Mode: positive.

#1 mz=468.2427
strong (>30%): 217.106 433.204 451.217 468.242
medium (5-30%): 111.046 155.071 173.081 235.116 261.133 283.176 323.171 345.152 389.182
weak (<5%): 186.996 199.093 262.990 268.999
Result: Likely formula C20H34O11 ([M+NH4]+, ion C20H38NO11+). Class: Carboxylic acids and derivatives. Eluted at 0.3 min.
Peaks: 468.242 = C20H38NO11+ precursor; 451.217 = C20H35O11+; 433.204 = C20H33O10+; 389.182 = C18H29O9+; 323.171 = C14H27O8+; 283.176 = C12H27O7+; 261.133 = C12H21O6+; 217.106 = C10H17O5+; 173.081 = C8H13O4+; 155.071 = C8H11O3+
Possible structures for C20H34O11 [M+NH4]+ (probability): O=C(O)CCCCC(=O)OCCOCCOC(=O)CCCCC(=O)OCCOCCO (in silico), p=11%; not listed, p=89%

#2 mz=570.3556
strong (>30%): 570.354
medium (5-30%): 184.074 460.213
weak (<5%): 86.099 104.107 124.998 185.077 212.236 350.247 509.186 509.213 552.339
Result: LPC 22:5, C30H52NO7P, [M+H]+; lysophosphatidylcholine by its class-specific fragments. Eluted at 1.4 min.
Peaks: 570.354 = C30H53NO7P+ precursor; 212.236 = C14H30N+; 184.074 = C5H15NO4P+; 104.107 = C5H14NO+

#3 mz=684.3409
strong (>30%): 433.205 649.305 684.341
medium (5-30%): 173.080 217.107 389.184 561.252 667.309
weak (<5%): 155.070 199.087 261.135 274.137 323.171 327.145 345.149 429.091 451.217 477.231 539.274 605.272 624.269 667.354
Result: Likely formula C30H50O16 ([M+NH4]+, ion C30H54NO16+). Class: Carboxylic acids and derivatives. Eluted at 0.4 min.
Peaks: 684.341 = C30H54NO16+ precursor; 649.305 = C30H49O15+; 605.272 = C27H43NO14+•; 477.231 = C22H37O11+; 451.217 = C20H35O11+; 433.205 = C20H33O10+; 345.149 = C23H21O3+; 327.145 = C16H23O7+; 323.171 = C14H27O8+; 217.107 = C10H17O5+; 173.080 = C8H13O4+; 155.070 = C8H11O3+
Possible structures for C30H50O16 [M+NH4]+ (probability): O=C(O)CCCCC(=O)OCCOCCOC(=O)CCCCC(=O)OCCOCCOC(=O)CCCCC(=O)OCCOCCO (in silico), p=20%; not listed, p=80%

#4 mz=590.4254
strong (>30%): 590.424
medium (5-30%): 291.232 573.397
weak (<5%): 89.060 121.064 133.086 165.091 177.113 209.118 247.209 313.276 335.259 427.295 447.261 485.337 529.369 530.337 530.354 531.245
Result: Likely formula C31H56O9 ([M+NH4]+, ion C31H60NO9+). Class: Phenol ethers. Eluted at 1.3 min.
Peaks: 590.424 = C31H60NO9+ precursor; 573.397 = C31H57O9+; 447.261 = C22H39O9+; 291.232 = C19H31O2+; 165.091 = C10H13O2+
Possible structures for C31H56O9 [M+NH4]+ (probability): CCCCCCCCCc1ccc(OCCOCCOCCOCCOCCOCCOCCOCCO)cc1, p=43%; CCCCCCC(C)(C)c1ccc(OCCOCCOCCOCCOCCOCCOCCOCCO)cc1, p=11%; CCCCC(CCCC)c1ccc(OCCOCCOCCOCCOCCOCCOCCOCCO)cc1, p=4%; CCC(C)CCC(CC)c1ccc(OCCOCCOCCOCCOCCOCCOCCOCCO)cc1, p=4%; not listed, p=38%

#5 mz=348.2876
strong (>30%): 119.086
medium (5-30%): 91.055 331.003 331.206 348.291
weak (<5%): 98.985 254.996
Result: Composition C22H38NO2+; not identified further. Eluted at 2.0 min.
Peaks: 348.291 = C22H38NO2+ precursor; 119.086 = C9H11+; 91.055 = C7H7+

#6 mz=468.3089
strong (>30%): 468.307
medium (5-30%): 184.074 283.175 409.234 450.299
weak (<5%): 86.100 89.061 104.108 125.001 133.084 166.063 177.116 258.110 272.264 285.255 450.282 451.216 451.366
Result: Level 3: C22H46NO7P | [M+H]+ | LPC 14:0 or isomer. Class: lysophosphatidylcholine. Eluted at 1.1 min.
Peaks: 468.307 = C22H47NO7P+ precursor; 450.299 = C22H45NO6P+; 258.110 = C8H21NO6P+; 184.074 = C5H15NO4P+; 125.001 = C2H6O4P+; 104.108 = C5H14NO+

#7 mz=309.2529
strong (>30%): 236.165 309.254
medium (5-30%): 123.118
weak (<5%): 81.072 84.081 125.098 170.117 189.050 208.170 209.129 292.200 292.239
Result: Likely formula C18H32N2O2 ([M+H]+, ion C18H33N2O2+). Eluted at 0.4 min.
Peaks: 309.254 = C18H33N2O2+ precursor; 236.165 = C14H22NO2+; 208.170 = C13H22NO+; 170.117 = C9H16NO2+; 123.118 = C9H15+

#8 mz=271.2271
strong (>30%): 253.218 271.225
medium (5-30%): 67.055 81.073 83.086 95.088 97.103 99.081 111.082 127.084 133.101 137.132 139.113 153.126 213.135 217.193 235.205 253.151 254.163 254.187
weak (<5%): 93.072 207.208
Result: Likely formula C16H30O3 ([M+H]+, ion C16H31O3+). Eluted at 0.7 min.
Peaks: 271.225 = C16H31O3+ precursor; 253.218 = C16H29O2+; 235.205 = C16H27O+; 139.113 = C9H15O+; 137.132 = C10H17+; 133.101 = C10H13+; 99.081 = C6H11O+; 83.086 = C6H11+; 67.055 = C5H7+
Possible structures for C16H30O3 [M+H]+ (probability): 8-Oxohexadecanoic acid, CCCCCCCCC(=O)CCCCCCC(=O)O, p=8%; 4-keto palmitic acid, CCCCCCCCCCCCC(=O)CCC(=O)O, p=5%; 9-Oxohexadecanoic acid, CCCCCCCC(=O)CCCCCCCC(=O)O, p=3%; not listed, p=84%

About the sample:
Species: Mus musculus
Material: sciatic nerve
Health: diabetic
Enos background: +/+
Genotype: db/db
Dataset: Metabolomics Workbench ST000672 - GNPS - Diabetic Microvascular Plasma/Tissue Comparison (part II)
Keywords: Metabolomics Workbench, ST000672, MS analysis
